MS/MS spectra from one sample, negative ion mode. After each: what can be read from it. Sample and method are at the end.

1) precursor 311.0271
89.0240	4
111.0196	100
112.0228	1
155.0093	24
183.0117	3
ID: Composition C10H7N4O8-; not identified further. Estimated probability 0.92. Elutes at 151 s. Energy setting: 35.
Assigned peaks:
  111.0196 C4H3N2O2-
  155.0093 C5H3N2O4- (C5H4N2O4 lost)

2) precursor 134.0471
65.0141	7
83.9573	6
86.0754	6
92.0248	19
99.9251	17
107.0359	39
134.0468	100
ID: Composition C5H4N5-; not identified further. Possibly formed in the source. Estimated probability 1.00. Elutes at 151 s. Energy setting: 35.
Assigned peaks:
  65.0141 C3HN2- (C2H3N3 lost)
  92.0248 C4H2N3- (CH2N2 lost)
  107.0359 C4H3N4- (HCN lost)
  134.0468 C5H4N5- (precursor)

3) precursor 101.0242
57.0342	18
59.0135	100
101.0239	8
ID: Ion C4H5O3-, likely [M-H]- of C4H6O3; structure open. Estimated probability 0.96. Elutes at 152 s. Energy setting: 35.
Chance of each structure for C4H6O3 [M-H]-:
  Acetic anhydride, CC(=O)OC(C)=O 20%
  3,4-dihydroxybut-3-en-2-one, CC(=O)C(O)=CO 17%
  Methyl pyruvate, COC(=O)C(C)=O 4%
  other 59%
Assigned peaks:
  57.0342 C3H5O- (CO2 lost)
  59.0135 C2H3O2- (C2H2O lost)
  101.0239 C4H5O3- (precursor)

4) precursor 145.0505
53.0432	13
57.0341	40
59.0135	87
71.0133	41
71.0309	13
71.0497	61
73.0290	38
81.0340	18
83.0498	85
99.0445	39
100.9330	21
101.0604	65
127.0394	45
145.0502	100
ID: Composition C6H9O4-; not identified further. Estimated probability 1.00. Elutes at 154 s. Energy setting: 35.
Assigned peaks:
  57.0341 C3H5O- (C3H4O3 lost)
  59.0135 C2H3O2- (C4H6O2 lost)
  71.0133 C3H3O2- (C3H6O2 lost)
  71.0497 C4H7O- (C2H2O3 lost)
  73.0290 C3H5O2- (C3H4O2 lost)
  81.0340 C5H5O- (CH2O2 + H2O lost)
  83.0498 C5H7O- (CH2O3 lost)
  99.0445 C5H7O2- (CH2O2 lost)
  101.0604 C5H9O2- (CO2 lost)
  127.0394 C6H7O3- (H2O lost)
  145.0502 C6H9O4- (precursor)

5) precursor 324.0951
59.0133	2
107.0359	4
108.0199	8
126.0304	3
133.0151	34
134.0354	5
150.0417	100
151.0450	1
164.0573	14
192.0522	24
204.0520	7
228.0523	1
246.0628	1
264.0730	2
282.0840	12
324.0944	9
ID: Composition C12H14N5O6-; not identified further. Class: Purine nucleosides. Estimated probability 1.00. Elutes at 154 s. Energy setting: 35.
Assigned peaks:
  107.0359 C4H3N4-
  108.0199 C4H2N3O-
  134.0354 C6H4N3O- (C6H10N2O5 lost)
  150.0417 C5H4N5O- (C7H10O5 lost)
  164.0573 C6H6N5O- (C6H8O5 lost)
  192.0522 C7H6N5O2- (C5H8O4 lost)
  204.0520 C8H6N5O2- (C4H8O4 lost)
  282.0840 C10H12N5O5- (C2H2O lost)
  324.0944 C12H14N5O6- (precursor)

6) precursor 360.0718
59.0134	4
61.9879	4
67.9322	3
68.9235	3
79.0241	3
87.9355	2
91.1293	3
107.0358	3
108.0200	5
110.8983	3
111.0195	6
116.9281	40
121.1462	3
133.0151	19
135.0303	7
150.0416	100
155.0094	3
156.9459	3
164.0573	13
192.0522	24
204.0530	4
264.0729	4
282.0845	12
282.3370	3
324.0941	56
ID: Ion C12H15ClN5O6-, likely [M+Cl]- of C12H15N5O6; structure open. Class: Purine nucleosides. Estimated probability 0.98. Elutes at 155 s. Energy setting: 35.
Chance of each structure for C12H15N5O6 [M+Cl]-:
  CC(=O)Nc1nc2c(ncn2C2OC(CO)C(O)C2O)c(=O)[nH]1 9%
  CC(=O)OCC1OC(n2cnc3c(=O)[nH]c(N)nc32)C(O)C1O 3%
  other 88%
Assigned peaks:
  59.0134 C2H3O2-
  108.0200 C4H2N3O-
  111.0195 C4H3N2O2-
  150.0416 C5H4N5O-
  164.0573 C6H6N5O- (C6H9ClO5 lost)
  192.0522 C7H6N5O2- (C5H9ClO4 lost)
  324.0941 C12H14N5O6- (HCl lost)

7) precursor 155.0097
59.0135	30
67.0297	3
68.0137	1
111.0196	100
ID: Ion C5H3N2O4-, likely [M-H]- of C5H4N2O4; structure open. Estimated probability 0.97. Elutes at 156 s. Energy setting: 35.
Chance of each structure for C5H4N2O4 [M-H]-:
  Orotic acid, O=C(O)c1cc(O)nc(O)n1 15%
  other 85%
Assigned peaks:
  59.0135 C2H3O2- (C3N2O2 lost)
  111.0196 C4H3N2O2- (CO2 lost)

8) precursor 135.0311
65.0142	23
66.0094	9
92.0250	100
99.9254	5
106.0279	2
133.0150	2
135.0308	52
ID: Composition C5H3N4O-; not identified further. Class: Imidazopyrimidines. Estimated probability 1.00. Elutes at 157 s. Energy setting: 35.
Assigned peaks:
  65.0142 C3HN2- (C2H2N2O lost)
  92.0250 C4H2N3- (HNCO lost)
  135.0308 C5H3N4O- (precursor)

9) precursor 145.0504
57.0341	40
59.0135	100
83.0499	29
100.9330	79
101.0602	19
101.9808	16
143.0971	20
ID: Composition C6H9O4-; not identified further. Estimated probability 0.91. Elutes at 158 s. Energy setting: 35.
Assigned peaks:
  57.0341 C3H5O- (C3H4O3 lost)
  59.0135 C2H3O2- (C4H6O2 lost)
  83.0499 C5H7O- (CH2O3 lost)
  101.0602 C5H9O2- (CO2 lost)

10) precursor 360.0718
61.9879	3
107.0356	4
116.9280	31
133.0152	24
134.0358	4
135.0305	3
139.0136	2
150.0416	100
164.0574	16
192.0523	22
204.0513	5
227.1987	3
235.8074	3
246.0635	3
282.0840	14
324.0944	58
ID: Ion C12H15ClN5O6-, likely [M+Cl]- of C12H15N5O6; structure open. Class: Purine nucleosides. Estimated probability 0.97. Elutes at 160 s. Energy setting: 35.
Chance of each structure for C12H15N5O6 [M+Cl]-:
  CC(=O)OCC1OC(n2cnc3c(=O)[nH]c(N)nc32)C(O)C1O 18%
  CC(=O)Nc1nc2c(ncn2C2OC(CO)C(O)C2O)c(=O)[nH]1 6%
  other 76%
Assigned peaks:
  150.0416 C5H4N5O-
  164.0574 C6H6N5O- (C6H9ClO5 lost)
  192.0523 C7H6N5O2- (C5H9ClO4 lost)
  282.0840 C10H12N5O5- (C2H3ClO lost)
  324.0944 C12H14N5O6- (HCl lost)

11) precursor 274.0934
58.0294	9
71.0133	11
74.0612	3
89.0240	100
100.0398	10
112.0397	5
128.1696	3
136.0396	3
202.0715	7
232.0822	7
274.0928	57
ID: Composition C11H16NO7-; not identified further. Estimated probability 1.00. Elutes at 161 s. Energy setting: 35.
Assigned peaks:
  58.0294 C2H4NO-
  71.0133 C3H3O2-
  89.0240 C3H5O3- (C8H11NO4 lost)
  100.0398 C4H6NO2- (C7H10O5 lost)
  112.0397 C5H6NO2- (C6H10O5 lost)
  202.0715 C8H12NO5- (C3H4O2 lost)
  232.0822 C9H14NO6- (C2H2O lost)
  274.0928 C11H16NO7- (precursor)

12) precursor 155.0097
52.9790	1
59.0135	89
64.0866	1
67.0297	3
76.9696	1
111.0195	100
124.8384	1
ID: Composition C5H3N2O4-; not identified further. Estimated probability 1.00. Elutes at 161 s. Energy setting: 35.
Assigned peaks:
  59.0135 C2H3O2- (C3N2O2 lost)
  111.0195 C4H3N2O2- (CO2 lost)

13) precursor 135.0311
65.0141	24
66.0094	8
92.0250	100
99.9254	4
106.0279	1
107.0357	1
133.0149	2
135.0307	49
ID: Composition C5H3N4O-; not identified further. Class: Imidazopyrimidines. Estimated probability 1.00. Elutes at 163 s. Energy setting: 35.
Assigned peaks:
  65.0141 C3HN2- (C2H2N2O lost)
  92.0250 C4H2N3- (HNCO lost)
  135.0307 C5H3N4O- (precursor)

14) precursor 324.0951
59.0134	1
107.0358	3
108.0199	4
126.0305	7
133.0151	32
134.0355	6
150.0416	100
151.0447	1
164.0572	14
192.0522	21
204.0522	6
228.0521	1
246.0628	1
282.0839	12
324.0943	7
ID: Composition C12H14N5O6-; not identified further. Class: Purine nucleosides. Estimated probability 1.00. Elutes at 165 s. Energy setting: 35.
Assigned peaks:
  126.0305 C4H4N3O2- (C8H10N2O4 lost)
  134.0355 C6H4N3O- (C6H10N2O5 lost)
  150.0416 C5H4N5O- (C7H10O5 lost)
  164.0572 C6H6N5O- (C6H8O5 lost)
  192.0522 C7H6N5O2- (C5H8O4 lost)
  204.0522 C8H6N5O2- (C4H8O4 lost)
  282.0839 C10H12N5O5- (C2H2O lost)
  324.0943 C12H14N5O6- (precursor)

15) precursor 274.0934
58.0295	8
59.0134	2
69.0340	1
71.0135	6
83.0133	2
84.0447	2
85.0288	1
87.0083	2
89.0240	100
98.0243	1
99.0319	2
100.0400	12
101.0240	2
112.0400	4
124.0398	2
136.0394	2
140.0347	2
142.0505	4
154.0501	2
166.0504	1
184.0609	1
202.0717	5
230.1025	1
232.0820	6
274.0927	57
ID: Composition C11H16NO7-; not identified further. Possibly formed in the source. Estimated probability 1.00. Elutes at 165 s. Energy setting: 35.
Assigned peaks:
  58.0295 C2H4NO-
  71.0135 C3H3O2-
  89.0240 C3H5O3- (C8H11NO4 lost)
  100.0400 C4H6NO2- (C7H10O5 lost)
  202.0717 C8H12NO5- (C3H4O2 lost)
  232.0820 C9H14NO6- (C2H2O lost)
  274.0927 C11H16NO7- (precursor)

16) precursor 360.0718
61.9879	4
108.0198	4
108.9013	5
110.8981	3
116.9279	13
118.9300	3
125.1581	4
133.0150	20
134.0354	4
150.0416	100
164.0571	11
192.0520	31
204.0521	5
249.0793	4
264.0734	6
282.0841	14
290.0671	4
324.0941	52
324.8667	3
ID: Ion C12H15ClN5O6-, likely [M+Cl]- of C12H15N5O6; structure open. Class: Purine nucleosides. Estimated probability 0.97. Elutes at 166 s. Energy setting: 35.
Chance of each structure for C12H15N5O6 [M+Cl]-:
  CC(=O)OCC1OC(n2cnc3c(=O)[nH]c(N)nc32)C(O)C1O 18%
  CC(=O)Nc1nc2c(ncn2C2OC(CO)C(O)C2O)c(=O)[nH]1 6%
  other 76%
Assigned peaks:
  134.0354 C6H4N3O-
  150.0416 C5H4N5O-
  164.0571 C6H6N5O- (C6H9ClO5 lost)
  192.0520 C7H6N5O2- (C5H9ClO4 lost)
  204.0521 C8H6N5O2- (C4H9ClO4 lost)
  264.0734 C10H10N5O4- (C2H5ClO2 lost)
  282.0841 C10H12N5O5- (C2H3ClO lost)
  324.0941 C12H14N5O6- (HCl lost)

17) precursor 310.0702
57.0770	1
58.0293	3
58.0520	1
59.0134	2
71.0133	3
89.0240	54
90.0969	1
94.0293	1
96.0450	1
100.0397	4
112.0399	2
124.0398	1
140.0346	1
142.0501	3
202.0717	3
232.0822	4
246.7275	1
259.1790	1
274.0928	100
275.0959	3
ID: Ion C11H17ClNO7-, likely [M+Cl]- of C11H17NO7; structure open. Estimated probability 0.90. Elutes at 166 s. Energy setting: 35.
Chance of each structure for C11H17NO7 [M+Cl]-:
  CC(O)=NC1C2OCC(O2)C(O)C1OC(C)C(=O)O 48%
  CC(=O)NC1C2COC(O2)C(O)C1OC(C)C(=O)O 3%
  other 49%
Assigned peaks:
  89.0240 C3H5O3-
  100.0397 C4H6NO2-
  274.0928 C11H16NO7- (HCl lost)

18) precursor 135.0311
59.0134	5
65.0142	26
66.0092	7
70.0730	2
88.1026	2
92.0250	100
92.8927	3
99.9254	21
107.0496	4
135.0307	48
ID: Composition C5H3N4O-; not identified further. Class: Imidazopyrimidines. Estimated probability 1.00. Elutes at 168 s. Energy setting: 35.
Assigned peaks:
  65.0142 C3HN2- (C2H2N2O lost)
  92.0250 C4H2N3- (HNCO lost)
  135.0307 C5H3N4O- (precursor)

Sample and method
Species: Vibrio cholerae
Mass spectrometer: Thermo Fusion Orbitrap
Sample metadata: material: bacterial cells; strain: N16961 background; method: hilic neg; genotype: wild type; sample source: Bacterial origin
Data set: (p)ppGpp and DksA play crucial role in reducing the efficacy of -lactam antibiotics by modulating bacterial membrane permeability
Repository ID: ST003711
